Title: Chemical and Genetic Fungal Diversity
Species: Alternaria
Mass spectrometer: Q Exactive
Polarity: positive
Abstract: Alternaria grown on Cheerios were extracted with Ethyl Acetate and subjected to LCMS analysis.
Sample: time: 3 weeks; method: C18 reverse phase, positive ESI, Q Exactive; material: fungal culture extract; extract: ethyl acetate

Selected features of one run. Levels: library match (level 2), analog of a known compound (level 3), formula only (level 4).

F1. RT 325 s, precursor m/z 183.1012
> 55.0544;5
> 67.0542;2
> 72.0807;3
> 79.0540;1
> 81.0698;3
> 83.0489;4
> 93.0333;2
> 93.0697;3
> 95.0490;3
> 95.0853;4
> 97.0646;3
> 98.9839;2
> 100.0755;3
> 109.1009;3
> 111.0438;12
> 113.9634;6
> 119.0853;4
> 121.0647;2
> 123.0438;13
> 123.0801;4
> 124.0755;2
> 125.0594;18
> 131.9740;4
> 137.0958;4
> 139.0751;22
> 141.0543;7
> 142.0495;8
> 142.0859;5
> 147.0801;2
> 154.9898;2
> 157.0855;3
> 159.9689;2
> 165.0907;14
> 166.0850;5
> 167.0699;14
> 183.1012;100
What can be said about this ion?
Likely formula C10H14O3 ([M+H]+, ion C10H15O3+). Estimated probability 0.86.
Peak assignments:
  183.1012 precursor
  167.0699 C9H11O3+ loss of CH4
  165.0907 C10H13O2+ loss of H2O
  157.0855 C8H13O3+ loss of C2H2
  147.0801 C10H11O+ loss of 2 H2O
  141.0543 C7H9O3+ loss of C3H6
  139.0751 C8H11O2+ loss of C2H4O
  137.0958 C9H13O+ loss of CH2O2
  125.0594 C7H9O2+ loss of C3H6O
  123.0801 C8H11O+ loss of C2H4O2
  123.0438 C7H7O2+ loss of C3H8O
  121.0647 C8H9O+ loss of C2H6O2
  119.0853 C9H11+ loss of CH2O2 + H2O
  111.0438 C6H7O2+ loss of C4H8O
  109.1009 C8H13+ loss of C2H2O3
  97.0646 C6H9O+ loss of C4H6O2
  95.0853 C7H11+ loss of C3H4O3
  95.0490 C6H7O+ loss of C4H8O2
  93.0697 C7H9+ loss of C3H6O3
  93.0333 C6H5O+ loss of C4H10O2
  83.0489 C5H7O+ loss of C5H8O2
  81.0698 C6H9+ loss of C4H6O3
  79.0540 C6H7+ loss of C4H8O3
  67.0542 C5H7+ loss of C5H8O3
  55.0544 C4H7+ loss of C6H8O3

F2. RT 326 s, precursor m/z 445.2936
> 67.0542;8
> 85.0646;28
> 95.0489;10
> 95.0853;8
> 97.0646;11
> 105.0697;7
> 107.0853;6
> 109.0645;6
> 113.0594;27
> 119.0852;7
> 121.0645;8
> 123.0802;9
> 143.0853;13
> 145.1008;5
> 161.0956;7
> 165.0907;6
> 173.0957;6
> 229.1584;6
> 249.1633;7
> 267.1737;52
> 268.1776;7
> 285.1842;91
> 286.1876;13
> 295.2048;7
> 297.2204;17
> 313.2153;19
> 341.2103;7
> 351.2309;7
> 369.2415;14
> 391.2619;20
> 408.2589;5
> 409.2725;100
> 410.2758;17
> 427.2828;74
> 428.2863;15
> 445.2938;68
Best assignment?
Composition C27H41O5+; not identified further. Estimated probability 1.00.
Peak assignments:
  445.2938 precursor
  427.2828 C27H39O4+ loss of H2O
  409.2725 C27H37O3+ loss of 2 H2O
  391.2619 C27H35O2+ loss of 3 H2O
  369.2415 C24H33O3+ loss of C3H8O2
  351.2309 C24H31O2+ loss of C3H10O3
  341.2103 C22H29O3+ loss of C5H12O2
  313.2153 C21H29O2+ loss of C6H12O3
  297.2204 C21H29O+ loss of C6H12O4
  295.2048 C21H27O+ loss of C6H14O4
  285.1842 C19H25O2+ loss of C8H16O3
  267.1737 C19H23O+ loss of C8H18O4
  229.1584 C16H21O+
  173.0957 C12H13O+
  165.0907 C10H13O2+
  161.0956 C11H13O+
  145.1008 C11H13+
  143.0853 C11H11+
  123.0802 C8H11O+
  121.0645 C8H9O+
  119.0852 C9H11+
  113.0594 C6H9O2+
  109.0645 C7H9O+
  107.0853 C8H11+
  105.0697 C8H9+
  97.0646 C6H9O+
  95.0853 C7H11+
  95.0489 C6H7O+
  85.0646 C5H9O+
  67.0542 C5H7+

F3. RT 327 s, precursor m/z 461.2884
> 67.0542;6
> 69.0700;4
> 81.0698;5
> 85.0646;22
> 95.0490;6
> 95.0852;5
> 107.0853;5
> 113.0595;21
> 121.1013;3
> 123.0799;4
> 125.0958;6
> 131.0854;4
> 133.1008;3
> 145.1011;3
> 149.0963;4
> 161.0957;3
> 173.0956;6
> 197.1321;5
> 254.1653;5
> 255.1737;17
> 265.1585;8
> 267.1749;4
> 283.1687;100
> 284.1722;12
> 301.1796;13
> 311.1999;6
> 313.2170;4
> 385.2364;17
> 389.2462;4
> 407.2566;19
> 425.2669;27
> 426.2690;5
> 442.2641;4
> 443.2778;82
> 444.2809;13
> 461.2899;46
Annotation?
Composition C27H41O6+; not identified further. Likely class: Steroids and steroid derivatives. Estimated probability 1.00.
Peak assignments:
  461.2899 precursor
  443.2778 C27H39O5+ loss of H2O
  425.2669 C27H37O4+ loss of 2 H2O
  407.2566 C27H35O3+ loss of 3 H2O
  385.2364 C24H33O4+ loss of C3H8O2
  311.1999 C21H27O2+ loss of C6H14O4
  301.1796 C19H25O3+ loss of C8H16O3
  283.1687 C19H23O2+ loss of C8H18O4
  255.1737 C18H23O+
  197.1321 C15H17+
  173.0956 C12H13O+
  125.0958 C8H13O+
  113.0595 C6H9O2+
  107.0853 C8H11+
  95.0852 C7H11+
  95.0490 C6H7O+
  85.0646 C5H9O+
  81.0698 C6H9+
  69.0700 C5H9+
  67.0542 C5H7+

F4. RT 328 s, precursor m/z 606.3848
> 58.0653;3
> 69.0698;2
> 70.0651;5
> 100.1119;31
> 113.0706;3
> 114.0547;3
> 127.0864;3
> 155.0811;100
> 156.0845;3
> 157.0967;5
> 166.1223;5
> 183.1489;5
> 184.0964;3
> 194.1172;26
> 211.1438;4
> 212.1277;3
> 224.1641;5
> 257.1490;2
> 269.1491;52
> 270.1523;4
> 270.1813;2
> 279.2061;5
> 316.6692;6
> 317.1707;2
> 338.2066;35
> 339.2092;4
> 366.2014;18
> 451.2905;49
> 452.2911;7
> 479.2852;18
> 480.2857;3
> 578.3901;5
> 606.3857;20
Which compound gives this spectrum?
Likely formula C31H51N5O7 ([M+H]+, ion C31H52N5O7+). Likely class: Peptidomimetics. Estimated probability 0.98.
Peak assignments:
  606.3857 precursor
  578.3901 C30H52N5O6+ loss of CO
  479.2852 C24H39N4O6+ loss of C7H13NO
  451.2905 C23H39N4O5+ loss of C8H13NO2
  366.2014 C18H28N3O5+
  338.2066 C17H28N3O4+
  279.2061 C16H27N2O2+
  269.1491 C13H21N2O4+
  224.1641 C13H22NO2+
  211.1438 C11H19N2O2+
  194.1172 C11H16NO2+
  183.1489 C10H19N2O+
  166.1223 C10H16NO+
  157.0967 C7H13N2O2+
  155.0811 C7H11N2O2+
  100.1119 C6H14N+
  70.0651 C4H8N+

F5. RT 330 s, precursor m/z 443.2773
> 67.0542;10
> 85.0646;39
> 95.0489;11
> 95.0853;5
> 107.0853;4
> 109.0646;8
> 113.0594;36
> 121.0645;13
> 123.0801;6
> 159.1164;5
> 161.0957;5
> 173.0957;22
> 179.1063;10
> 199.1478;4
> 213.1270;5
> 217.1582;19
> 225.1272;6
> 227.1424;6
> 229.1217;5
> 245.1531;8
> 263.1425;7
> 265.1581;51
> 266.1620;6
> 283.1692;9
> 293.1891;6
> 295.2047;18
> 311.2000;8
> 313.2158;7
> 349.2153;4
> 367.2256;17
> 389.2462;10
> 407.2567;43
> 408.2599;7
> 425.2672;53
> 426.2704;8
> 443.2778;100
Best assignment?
Composition C27H39O5+; not identified further. Estimated probability 1.00.
Peak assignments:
  443.2778 precursor
  425.2672 C27H37O4+ loss of H2O
  407.2567 C27H35O3+ loss of 2 H2O
  389.2462 C27H33O2+ loss of 3 H2O
  367.2256 C24H31O3+ loss of C3H8O2
  349.2153 C24H29O2+ loss of C3H10O3
  313.2158 C21H29O2+ loss of C6H10O3
  311.2000 C21H27O2+ loss of C6H12O3
  295.2047 C21H27O+ loss of C6H12O4
  293.1891 C21H25O+ loss of C6H14O4
  283.1692 C19H23O2+ loss of C8H16O3
  265.1581 C19H21O+ loss of C8H18O4
  245.1531 C16H21O2+ loss of C11H18O3
  229.1217 C15H17O2+
  227.1424 C16H19O+
  225.1272 C16H17O+
  217.1582 C15H21O+
  213.1270 C15H17O+
  199.1478 C15H19+
  179.1063 C11H15O2+
  173.0957 C12H13O+
  161.0957 C11H13O+
  159.1164 C12H15+
  123.0801 C8H11O+
  121.0645 C8H9O+
  113.0594 C6H9O2+
  109.0646 C7H9O+
  107.0853 C8H11+
  95.0853 C7H11+
  95.0489 C6H7O+
  85.0646 C5H9O+
  67.0542 C5H7+

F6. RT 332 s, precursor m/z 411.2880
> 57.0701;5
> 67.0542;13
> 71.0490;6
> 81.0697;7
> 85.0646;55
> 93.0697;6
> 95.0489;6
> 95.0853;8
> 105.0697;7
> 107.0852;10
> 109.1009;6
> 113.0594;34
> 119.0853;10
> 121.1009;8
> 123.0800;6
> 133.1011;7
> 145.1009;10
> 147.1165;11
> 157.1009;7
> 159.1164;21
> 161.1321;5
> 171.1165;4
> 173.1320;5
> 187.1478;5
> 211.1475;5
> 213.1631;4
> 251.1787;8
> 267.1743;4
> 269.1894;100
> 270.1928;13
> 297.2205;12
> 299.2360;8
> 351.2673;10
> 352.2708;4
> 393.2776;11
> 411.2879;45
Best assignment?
Composition C27H39O3+; not identified further. Likely class: Steroids and steroid derivatives. Estimated probability 1.00.
Peak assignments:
  411.2879 precursor
  393.2776 C27H37O2+ loss of H2O
  351.2673 C25H35O+ loss of C2H4O2
  299.2360 C21H31O+ loss of C6H8O2
  297.2205 C21H29O+ loss of C6H10O2
  269.1894 C19H25O+ loss of C8H14O2
  267.1743 C19H23O+ loss of C8H16O2
  251.1787 C19H23+ loss of C8H16O3
  213.1631 C16H21+ loss of C11H18O3
  211.1475 C16H19+
  187.1478 C14H19+
  173.1320 C13H17+
  171.1165 C13H15+
  161.1321 C12H17+
  159.1164 C12H15+
  157.1009 C12H13+
  147.1165 C11H15+
  145.1009 C11H13+
  133.1011 C10H13+
  123.0800 C8H11O+
  121.1009 C9H13+
  119.0853 C9H11+
  113.0594 C6H9O2+
  109.1009 C8H13+
  107.0852 C8H11+
  105.0697 C8H9+
  95.0853 C7H11+
  95.0489 C6H7O+
  93.0697 C7H9+
  85.0646 C5H9O+
  81.0697 C6H9+
  71.0490 C4H7O+
  67.0542 C5H7+
  57.0701 C4H9+

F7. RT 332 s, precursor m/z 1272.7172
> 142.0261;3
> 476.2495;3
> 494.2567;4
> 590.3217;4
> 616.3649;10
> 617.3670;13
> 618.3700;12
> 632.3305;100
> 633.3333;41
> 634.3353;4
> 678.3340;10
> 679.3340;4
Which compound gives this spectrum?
No confident match or formula.

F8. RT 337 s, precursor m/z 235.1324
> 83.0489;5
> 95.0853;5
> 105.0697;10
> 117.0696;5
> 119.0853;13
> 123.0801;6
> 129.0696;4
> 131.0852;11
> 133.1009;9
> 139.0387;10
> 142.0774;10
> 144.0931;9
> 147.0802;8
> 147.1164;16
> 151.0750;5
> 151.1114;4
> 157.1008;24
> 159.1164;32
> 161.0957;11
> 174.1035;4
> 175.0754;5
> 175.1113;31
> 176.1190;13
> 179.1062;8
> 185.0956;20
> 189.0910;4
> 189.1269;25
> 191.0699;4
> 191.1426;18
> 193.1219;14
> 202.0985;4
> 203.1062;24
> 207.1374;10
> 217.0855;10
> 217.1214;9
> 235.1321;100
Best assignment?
Composition C14H19O3+; not identified further. Likely class: Pyrans. Estimated probability 1.00.
Peak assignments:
  235.1321 precursor
  217.1214 C14H17O2+ loss of H2O
  207.1374 C13H19O2+ loss of CO
  203.1062 C13H15O2+ loss of CH4O
  202.0985 C13H14O2+•
  193.1219 C12H17O2+ loss of C2H2O
  191.1426 C13H19O+ loss of CO2
  191.0699 C11H11O3+ loss of C3H8
  189.1269 C13H17O+ loss of CH2O2
  189.0910 C12H13O2+ loss of C2H6O
  185.0956 C13H13O+ loss of CH6O2
  179.1062 C11H15O2+ loss of C3H4O
  176.1190 C12H16O+•
  175.1113 C12H15O+ loss of C2H4O2
  175.0754 C11H11O2+ loss of C3H8O
  174.1035 C12H14O+•
  161.0957 C11H13O+ loss of C3H6O2
  159.1164 C12H15+ loss of C2H4O3
  157.1008 C12H13+ loss of C2H6O3
  151.1114 C10H15O+ loss of C4H4O2
  151.0750 C9H11O2+ loss of C5H8O
  147.1164 C11H15+ loss of C3H4O3
  147.0802 C10H11O+ loss of C4H8O2
  144.0931 C11H12+•
  142.0774 C11H10+•
  139.0387 C7H7O3+ loss of C7H12
  133.1009 C10H13+ loss of C4H6O3
  131.0852 C10H11+ loss of C4H8O3
  129.0696 C10H9+ loss of C4H10O3
  123.0801 C8H11O+ loss of C6H8O2
  119.0853 C9H11+ loss of C5H8O3
  117.0696 C9H9+ loss of C5H10O3
  105.0697 C8H9+ loss of C6H10O3
  95.0853 C7H11+ loss of C7H8O3
  83.0489 C5H7O+ loss of C9H12O2

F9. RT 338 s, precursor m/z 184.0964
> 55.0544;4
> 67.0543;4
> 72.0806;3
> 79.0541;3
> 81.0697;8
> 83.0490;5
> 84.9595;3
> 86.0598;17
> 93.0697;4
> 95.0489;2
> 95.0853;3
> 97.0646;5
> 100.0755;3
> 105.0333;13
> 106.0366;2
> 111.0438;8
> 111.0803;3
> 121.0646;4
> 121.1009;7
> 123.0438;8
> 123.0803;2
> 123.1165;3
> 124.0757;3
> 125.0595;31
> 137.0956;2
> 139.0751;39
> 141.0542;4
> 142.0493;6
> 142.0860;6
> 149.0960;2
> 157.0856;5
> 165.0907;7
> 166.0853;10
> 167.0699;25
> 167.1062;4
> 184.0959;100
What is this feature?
Composition C9H14NO3+; not identified further. Estimated probability 1.00.
Peak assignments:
  184.0959 precursor
  167.0699 C9H11O3+ loss of NH3
  166.0853 C9H12NO2+ loss of H2O
  157.0856 C8H13O3+ loss of HCN
  142.0860 C7H12NO2+ loss of C2H2O
  142.0493 C6H8NO3+ loss of C3H6
  141.0542 C7H9O3+ loss of C2H5N
  139.0751 C8H11O2+ loss of CH3NO
  125.0595 C7H9O2+ loss of C2H5NO
  124.0757 C7H10NO+ loss of C2H4O2
  123.0803 C8H11O+ loss of CH3NO2
  123.0438 C7H7O2+ loss of C2H7NO
  121.0646 C8H9O+ loss of CH5NO2
  111.0803 C7H11O+ loss of C2H3NO2
  111.0438 C6H7O2+ loss of C3H7NO
  105.0333 C7H5O+ loss of C2H9NO2
  100.0755 C5H10NO+ loss of C4H4O2
  97.0646 C6H9O+ loss of C3H5NO2
  95.0853 C7H11+ loss of C2H3NO3
  95.0489 C6H7O+ loss of C3H7NO2
  93.0697 C7H9+ loss of C2H5NO3
  86.0598 C4H8NO+ loss of C5H6O2
  83.0490 C5H7O+ loss of C4H7NO2
  81.0697 C6H9+ loss of C3H5NO3
  79.0541 C6H7+ loss of C3H7NO3
  72.0806 C4H10N+ loss of C5H4O3
  67.0543 C5H7+ loss of C4H7NO3
  55.0544 C4H7+ loss of C5H7NO3

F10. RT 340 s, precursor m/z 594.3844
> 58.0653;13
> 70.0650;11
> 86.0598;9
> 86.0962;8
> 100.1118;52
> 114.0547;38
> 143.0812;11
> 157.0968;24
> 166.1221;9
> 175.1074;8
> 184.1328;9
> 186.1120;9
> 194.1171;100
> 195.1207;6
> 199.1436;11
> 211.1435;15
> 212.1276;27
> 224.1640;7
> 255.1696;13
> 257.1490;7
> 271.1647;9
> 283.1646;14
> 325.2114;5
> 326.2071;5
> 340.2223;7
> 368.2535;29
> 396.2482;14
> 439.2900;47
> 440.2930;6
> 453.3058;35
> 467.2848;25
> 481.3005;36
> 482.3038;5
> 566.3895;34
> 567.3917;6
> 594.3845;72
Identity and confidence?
Composition C30H52N5O7+; not identified further. Likely class: Peptidomimetics. Estimated probability 1.00.
Peak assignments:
  594.3845 precursor
  566.3895 C29H52N5O6+ loss of CO
  481.3005 C24H41N4O6+ loss of C6H11NO
  467.2848 C23H39N4O6+ loss of C7H13NO
  453.3058 C23H41N4O5+ loss of C7H11NO2
  439.2900 C22H39N4O5+ loss of C8H13NO2
  396.2482 C20H34N3O5+ loss of C10H18N2O2
  368.2535 C19H34N3O4+
  340.2223 C17H30N3O4+
  326.2071 C16H28N3O4+
  325.2114 C17H29N2O4+
  283.1646 C14H23N2O4+
  271.1647 C13H23N2O4+
  257.1490 C12H21N2O4+
  255.1696 C13H23N2O3+
  224.1640 C13H22NO2+
  212.1276 C11H18NO3+
  211.1435 C11H19N2O2+
  199.1436 C10H19N2O2+
  194.1171 C11H16NO2+
  186.1120 C9H16NO3+
  184.1328 C10H18NO2+
  175.1074 C7H15N2O3+
  166.1221 C10H16NO+
  157.0968 C7H13N2O2+
  143.0812 C6H11N2O2+
  114.0547 C5H8NO2+
  100.1118 C6H14N+
  86.0962 C5H12N+
  86.0598 C4H8NO+
  70.0650 C4H8N+
  58.0653 C3H8N+

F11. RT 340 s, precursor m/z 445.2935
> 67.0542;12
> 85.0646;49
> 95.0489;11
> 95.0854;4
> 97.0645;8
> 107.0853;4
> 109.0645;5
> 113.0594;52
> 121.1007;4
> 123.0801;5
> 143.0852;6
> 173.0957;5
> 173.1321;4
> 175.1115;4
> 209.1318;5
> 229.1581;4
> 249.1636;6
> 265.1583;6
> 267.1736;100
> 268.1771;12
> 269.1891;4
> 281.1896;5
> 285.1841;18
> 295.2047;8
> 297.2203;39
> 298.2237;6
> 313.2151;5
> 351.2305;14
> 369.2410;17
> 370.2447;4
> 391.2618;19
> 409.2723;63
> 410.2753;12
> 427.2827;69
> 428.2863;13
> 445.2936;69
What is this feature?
Composition C27H41O5+; not identified further. Estimated probability 1.00.
Peak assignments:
  445.2936 precursor
  427.2827 C27H39O4+ loss of H2O
  409.2723 C27H37O3+ loss of 2 H2O
  391.2618 C27H35O2+ loss of 3 H2O
  369.2410 C24H33O3+ loss of C3H8O2
  351.2305 C24H31O2+ loss of C3H10O3
  313.2151 C21H29O2+ loss of C6H12O3
  297.2203 C21H29O+ loss of C6H12O4
  295.2047 C21H27O+ loss of C6H14O4
  285.1841 C19H25O2+ loss of C8H16O3
  281.1896 C20H25O+ loss of C7H16O4
  267.1736 C19H23O+ loss of C8H18O4
  209.1318 C16H17+
  175.1115 C12H15O+
  173.0957 C12H13O+
  143.0852 C11H11+
  123.0801 C8H11O+
  113.0594 C6H9O2+
  109.0645 C7H9O+
  107.0853 C8H11+
  97.0645 C6H9O+
  95.0489 C6H7O+
  85.0646 C5H9O+
  67.0542 C5H7+

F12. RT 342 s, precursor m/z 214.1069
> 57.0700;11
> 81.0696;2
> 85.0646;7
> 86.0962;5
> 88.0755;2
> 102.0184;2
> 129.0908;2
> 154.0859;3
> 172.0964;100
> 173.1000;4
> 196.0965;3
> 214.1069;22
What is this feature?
Composition C10H16NO4+; not identified further. Estimated probability 1.00.
Peak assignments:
  214.1069 precursor
  172.0964 C8H14NO3+ loss of C2H2O
  86.0962 C5H12N+ loss of C5H4O4
  85.0646 C5H9O+ loss of C5H7NO3
  57.0700 C4H9+ loss of C6H7NO4

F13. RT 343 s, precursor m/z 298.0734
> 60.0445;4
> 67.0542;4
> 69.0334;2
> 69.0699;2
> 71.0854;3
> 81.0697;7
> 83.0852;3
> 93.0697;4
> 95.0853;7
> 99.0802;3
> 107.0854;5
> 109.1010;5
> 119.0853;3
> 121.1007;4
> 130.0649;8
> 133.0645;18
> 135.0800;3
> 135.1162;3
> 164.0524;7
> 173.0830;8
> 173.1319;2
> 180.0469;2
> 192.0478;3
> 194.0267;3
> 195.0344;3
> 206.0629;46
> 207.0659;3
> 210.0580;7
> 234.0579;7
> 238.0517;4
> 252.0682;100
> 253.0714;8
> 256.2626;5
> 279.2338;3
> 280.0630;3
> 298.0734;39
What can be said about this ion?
Likely formula C13H15NO5S ([M+H]+, ion C13H16NO5S+). Estimated probability 0.91.
Peak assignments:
  298.0734 precursor
  252.0682 C12H14NO3S+ loss of CH2O2
  234.0579 C12H12NO2S+ loss of CH2O2 + H2O
  210.0580 C10H12NO2S+ loss of C3H4O3
  206.0629 C11H12NOS+ loss of C2H4O4
  164.0524 C9H10NS+ loss of C4H6O5
  133.0645 C9H9O+ loss of C4H7NO4S
  130.0649 C9H8N+ loss of C4H8O5S
  109.1010 C8H13+ loss of C5H3NO5S
  107.0854 C8H11+ loss of C5H5NO5S
  95.0853 C7H11+
  81.0697 C6H9+
  67.0542 C5H7+
  60.0445 C2H6NO+

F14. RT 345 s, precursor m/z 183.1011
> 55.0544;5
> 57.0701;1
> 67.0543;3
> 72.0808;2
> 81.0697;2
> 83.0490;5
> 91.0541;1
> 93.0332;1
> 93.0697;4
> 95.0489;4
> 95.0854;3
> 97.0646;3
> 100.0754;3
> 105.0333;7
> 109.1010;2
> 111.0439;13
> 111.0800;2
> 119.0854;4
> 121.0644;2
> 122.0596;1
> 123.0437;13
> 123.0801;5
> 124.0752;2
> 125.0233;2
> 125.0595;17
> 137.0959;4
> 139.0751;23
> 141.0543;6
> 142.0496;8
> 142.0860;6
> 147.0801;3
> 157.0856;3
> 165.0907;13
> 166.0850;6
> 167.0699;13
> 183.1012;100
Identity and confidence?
Composition C10H15O3+; not identified further. Estimated probability 1.00.
Peak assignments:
  183.1012 precursor
  167.0699 C9H11O3+ loss of CH4
  165.0907 C10H13O2+ loss of H2O
  157.0856 C8H13O3+ loss of C2H2
  147.0801 C10H11O+ loss of 2 H2O
  141.0543 C7H9O3+ loss of C3H6
  139.0751 C8H11O2+ loss of C2H4O
  137.0959 C9H13O+ loss of CH2O2
  125.0595 C7H9O2+ loss of C3H6O
  125.0233 C6H5O3+ loss of C4H10
  123.0801 C8H11O+ loss of C2H4O2
  123.0437 C7H7O2+ loss of C3H8O
  121.0644 C8H9O+ loss of C2H6O2
  119.0854 C9H11+ loss of CH2O2 + H2O
  111.0800 C7H11O+ loss of C3H4O2
  111.0439 C6H7O2+ loss of C4H8O
  109.1010 C8H13+ loss of C2H2O3
  105.0333 C7H5O+ loss of C3H10O2
  97.0646 C6H9O+ loss of C4H6O2
  95.0854 C7H11+ loss of C3H4O3
  95.0489 C6H7O+ loss of C4H8O2
  93.0697 C7H9+ loss of C3H6O3
  93.0332 C6H5O+ loss of C4H10O2
  91.0541 C7H7+ loss of C3H8O3
  83.0490 C5H7O+ loss of C5H8O2
  81.0697 C6H9+ loss of C4H6O3
  67.0543 C5H7+ loss of C5H8O3
  57.0701 C4H9+ loss of C6H6O3
  55.0544 C4H7+ loss of C6H8O3

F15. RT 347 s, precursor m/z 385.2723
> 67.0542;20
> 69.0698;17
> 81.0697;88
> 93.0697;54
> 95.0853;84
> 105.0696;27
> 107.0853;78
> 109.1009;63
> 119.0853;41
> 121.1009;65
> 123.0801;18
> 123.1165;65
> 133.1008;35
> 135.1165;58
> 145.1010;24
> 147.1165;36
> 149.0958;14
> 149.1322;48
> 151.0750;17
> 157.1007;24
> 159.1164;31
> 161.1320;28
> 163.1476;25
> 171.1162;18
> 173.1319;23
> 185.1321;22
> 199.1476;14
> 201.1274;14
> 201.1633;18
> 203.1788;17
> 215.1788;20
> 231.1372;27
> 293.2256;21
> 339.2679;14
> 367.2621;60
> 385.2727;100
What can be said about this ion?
Level 2: terpestacin | C25H38O4 | [M+H-H2O]+ | CC1=CCC2(C)C(=O)C(O)=C(C(C)CO)C2CC=C(C)C(O)CCC(C)=CCC1. Belongs to Organic oxygen compounds / Organooxygen compounds.
Peak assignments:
  385.2727 precursor
  367.2621 C25H35O2+ loss of H2O
  231.1372 C15H19O2+ loss of C10H18O
  215.1788 C16H23+ loss of C9H14O3
  201.1633 C15H21+ loss of C10H16O3
  185.1321 C14H17+
  173.1319 C13H17+
  163.1476 C12H19+
  161.1320 C12H17+
  159.1164 C12H15+
  157.1007 C12H13+
  151.0750 C9H11O2+
  149.1322 C11H17+
  147.1165 C11H15+
  145.1010 C11H13+
  135.1165 C10H15+
  133.1008 C10H13+
  123.1165 C9H15+
  121.1009 C9H13+
  119.0853 C9H11+
  109.1009 C8H13+
  107.0853 C8H11+
  105.0696 C8H9+
  95.0853 C7H11+
  93.0697 C7H9+
  81.0697 C6H9+

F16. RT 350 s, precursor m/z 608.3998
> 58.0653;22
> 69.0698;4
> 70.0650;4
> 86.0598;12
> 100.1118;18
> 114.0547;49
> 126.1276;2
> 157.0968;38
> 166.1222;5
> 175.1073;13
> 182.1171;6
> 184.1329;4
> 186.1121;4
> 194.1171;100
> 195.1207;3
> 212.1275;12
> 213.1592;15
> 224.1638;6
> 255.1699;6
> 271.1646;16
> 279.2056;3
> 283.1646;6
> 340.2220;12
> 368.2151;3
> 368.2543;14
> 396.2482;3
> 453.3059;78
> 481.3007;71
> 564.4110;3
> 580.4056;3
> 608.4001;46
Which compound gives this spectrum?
Composition C31H54N5O7+; not identified further. Likely class: Peptidomimetics. Estimated probability 1.00.
Peak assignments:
  608.4001 precursor
  481.3007 C24H41N4O6+ loss of C7H13NO
  453.3059 C23H41N4O5+ loss of C8H13NO2
  368.2543 C19H34N3O4+
  340.2220 C17H30N3O4+
  283.1646 C14H23N2O4+
  271.1646 C13H23N2O4+
  255.1699 C13H23N2O3+
  224.1638 C13H22NO2+
  213.1592 C11H21N2O2+
  212.1275 C11H18NO3+
  194.1171 C11H16NO2+
  186.1121 C9H16NO3+
  184.1329 C10H18NO2+
  182.1171 C10H16NO2+
  175.1073 C7H15N2O3+
  166.1222 C10H16NO+
  157.0968 C7H13N2O2+
  114.0547 C5H8NO2+
  100.1118 C6H14N+
  86.0598 C4H8NO+
  70.0650 C4H8N+
  58.0653 C3H8N+

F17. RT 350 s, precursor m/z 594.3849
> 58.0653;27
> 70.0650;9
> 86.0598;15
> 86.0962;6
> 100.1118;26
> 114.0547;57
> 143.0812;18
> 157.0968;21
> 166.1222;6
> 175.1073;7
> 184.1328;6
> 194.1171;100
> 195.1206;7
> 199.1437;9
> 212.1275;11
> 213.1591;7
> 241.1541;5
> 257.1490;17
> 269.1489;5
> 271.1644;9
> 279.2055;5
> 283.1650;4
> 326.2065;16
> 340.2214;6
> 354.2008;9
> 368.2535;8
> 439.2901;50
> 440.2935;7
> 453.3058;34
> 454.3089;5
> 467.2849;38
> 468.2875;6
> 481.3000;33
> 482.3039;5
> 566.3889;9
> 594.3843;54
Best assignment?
Likely formula C30H51N5O7 ([M+H]+, ion C30H52N5O7+). Likely class: Peptidomimetics. Estimated probability 0.99.
Possible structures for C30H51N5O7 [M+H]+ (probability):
  Destruxin B, CCC(C)C1N=C(O)C2CCCN2C(=O)C(CC(C)C)OC(=O)CCN=C(O)C(C)N(C)C(=O)C(C(C)C)N(C)C1=O (0.10)
  Bursaphelocide-B, CCC(C)C1N=C(O)C2CCCN2C(=O)C(C(C)CC)OC(=O)CCN=C(O)C(C)N(C)C(=O)C(C(C)C)N(C)C1=O (0.05)
  something else (0.85)
Peak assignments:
  594.3843 precursor
  566.3889 C29H52N5O6+ loss of CO
  481.3000 C24H41N4O6+ loss of C6H11NO
  467.2849 C23H39N4O6+ loss of C7H13NO
  453.3058 C23H41N4O5+ loss of C7H11NO2
  439.2901 C22H39N4O5+ loss of C8H13NO2
  368.2535 C19H34N3O4+
  354.2008 C17H28N3O5+
  340.2214 C17H30N3O4+
  326.2065 C16H28N3O4+
  283.1650 C14H23N2O4+
  279.2055 C16H27N2O2+
  271.1644 C13H23N2O4+
  269.1489 C13H21N2O4+
  257.1490 C12H21N2O4+
  241.1541 C12H21N2O3+
  213.1591 C11H21N2O2+
  212.1275 C11H18NO3+
  199.1437 C10H19N2O2+
  194.1171 C11H16NO2+
  184.1328 C10H18NO2+
  175.1073 C7H15N2O3+
  166.1222 C10H16NO+
  157.0968 C7H13N2O2+
  143.0812 C6H11N2O2+
  114.0547 C5H8NO2+
  100.1118 C6H14N+
  86.0962 C5H12N+
  86.0598 C4H8NO+
  70.0650 C4H8N+
  58.0653 C3H8N+

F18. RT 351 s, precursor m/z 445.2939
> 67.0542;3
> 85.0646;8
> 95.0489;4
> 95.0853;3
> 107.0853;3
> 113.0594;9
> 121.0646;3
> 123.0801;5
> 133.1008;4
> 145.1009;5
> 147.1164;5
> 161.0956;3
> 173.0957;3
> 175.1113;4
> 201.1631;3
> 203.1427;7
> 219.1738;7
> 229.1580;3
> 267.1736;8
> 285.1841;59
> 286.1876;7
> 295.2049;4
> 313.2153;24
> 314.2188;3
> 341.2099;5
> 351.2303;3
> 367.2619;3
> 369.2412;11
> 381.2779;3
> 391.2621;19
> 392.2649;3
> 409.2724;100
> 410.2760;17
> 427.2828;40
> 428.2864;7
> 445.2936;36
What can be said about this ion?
Composition C27H41O5+; not identified further. Estimated probability 1.00.
Peak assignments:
  445.2936 precursor
  427.2828 C27H39O4+ loss of H2O
  409.2724 C27H37O3+ loss of 2 H2O
  391.2621 C27H35O2+ loss of 3 H2O
  369.2412 C24H33O3+ loss of C3H8O2
  341.2099 C22H29O3+ loss of C5H12O2
  313.2153 C21H29O2+ loss of C6H12O3
  285.1841 C19H25O2+ loss of C8H16O3
  267.1736 C19H23O+ loss of C8H18O4
  219.1738 C15H23O+
  203.1427 C14H19O+
  175.1113 C12H15O+
  147.1164 C11H15+
  145.1009 C11H13+
  123.0801 C8H11O+
  113.0594 C6H9O2+
  95.0489 C6H7O+
  85.0646 C5H9O+
